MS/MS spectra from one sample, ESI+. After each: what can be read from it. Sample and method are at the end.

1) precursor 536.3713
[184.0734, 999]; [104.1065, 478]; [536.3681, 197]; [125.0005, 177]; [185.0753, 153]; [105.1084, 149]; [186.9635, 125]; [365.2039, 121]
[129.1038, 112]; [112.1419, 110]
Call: Fragments are those of a lysophosphatidylcholine. Mass fits LPC 19:1, C27H54NO7P, as [M+H]+. Eluted at 7.3 min.
Peak formulas, by exact mass: 104.1065 C5H14NO+; 125.0005 C2H6O4P+; 184.0734 C5H15NO4P+; 536.3681 precursor

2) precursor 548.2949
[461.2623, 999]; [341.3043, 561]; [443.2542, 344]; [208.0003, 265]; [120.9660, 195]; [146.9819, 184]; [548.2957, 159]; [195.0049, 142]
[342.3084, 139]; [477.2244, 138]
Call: Ion formula C24H48NNaO9P+; adduct and structure open. Class: Glycerophospholipids. Eluted at 7.3 min.
Peak formulas, by exact mass: 146.9819 C2H5NaO4P+; 341.3043 C21H41O3+; 461.2623 C21H43NaO7P+; 477.2244 C20H39NaO9P+; 548.2957 precursor

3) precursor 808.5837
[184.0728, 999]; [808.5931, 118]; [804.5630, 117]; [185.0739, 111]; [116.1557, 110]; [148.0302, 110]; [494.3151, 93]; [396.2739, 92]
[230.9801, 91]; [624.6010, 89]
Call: [M+H]+ of PC 38:5, C46H82NO8P (rule-based lipid annotation). Eluted at 9.6 min.
Peak formulas, by exact mass: 184.0728 C5H15NO4P+; 396.2739 C22H38NO5+; 808.5931 precursor

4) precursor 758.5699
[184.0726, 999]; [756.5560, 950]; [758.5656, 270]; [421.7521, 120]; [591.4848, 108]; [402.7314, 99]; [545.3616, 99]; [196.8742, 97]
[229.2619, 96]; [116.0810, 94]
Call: [M+H]+ of PC 34:2, C42H80NO8P (rule-based lipid annotation). Sum composition; the individual chains are not resolved. Eluted at 10.2 min.
Peak formulas, by exact mass: 184.0726 C5H15NO4P+; 545.3616 C29H54O7P+; 758.5656 precursor

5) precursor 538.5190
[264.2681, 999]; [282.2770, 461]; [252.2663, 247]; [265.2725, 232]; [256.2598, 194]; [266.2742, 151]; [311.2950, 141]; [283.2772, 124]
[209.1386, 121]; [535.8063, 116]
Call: Fragments are those of a ceramide. Mass fits Cer 18:1;O2/16:0, C34H67NO3, as [M+H]+. Eluted at 12.7 min.
Peak formulas, by exact mass: 264.2681 C18H34N+; 311.2950 C20H39O2+

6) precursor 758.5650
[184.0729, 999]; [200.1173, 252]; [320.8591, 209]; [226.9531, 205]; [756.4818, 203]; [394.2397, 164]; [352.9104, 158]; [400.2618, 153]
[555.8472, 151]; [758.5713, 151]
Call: Level 3: PC 34:2 | C42H80NO8P | [M+H]+. Eluted at 13.2 min.
Peak formulas, by exact mass: 184.0729 C5H15NO4P+; 394.2397 C25H32NO3+; 758.5713 precursor

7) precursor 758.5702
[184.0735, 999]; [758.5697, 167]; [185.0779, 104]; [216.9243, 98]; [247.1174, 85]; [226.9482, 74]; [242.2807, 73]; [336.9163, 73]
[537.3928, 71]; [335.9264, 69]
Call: PC 34:2, C42H80NO8P, [M+H]+; phosphatidylcholine by its class-specific fragments. Eluted at 13.2 min.
Peak formulas, by exact mass: 184.0735 C5H15NO4P+; 537.3928 C28H58O7P+; 758.5697 precursor

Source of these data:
Source: Mus musculus
Instrument: maXis
Study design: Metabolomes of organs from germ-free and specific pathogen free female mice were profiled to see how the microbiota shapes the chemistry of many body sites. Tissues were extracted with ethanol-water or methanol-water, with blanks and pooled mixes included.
Sample: health: healthy; method: extraction ethanol-water (9:1); C18 positive ESI; genotype: germ free; extract: ethanol-water (9:1); sex: female
Dataset: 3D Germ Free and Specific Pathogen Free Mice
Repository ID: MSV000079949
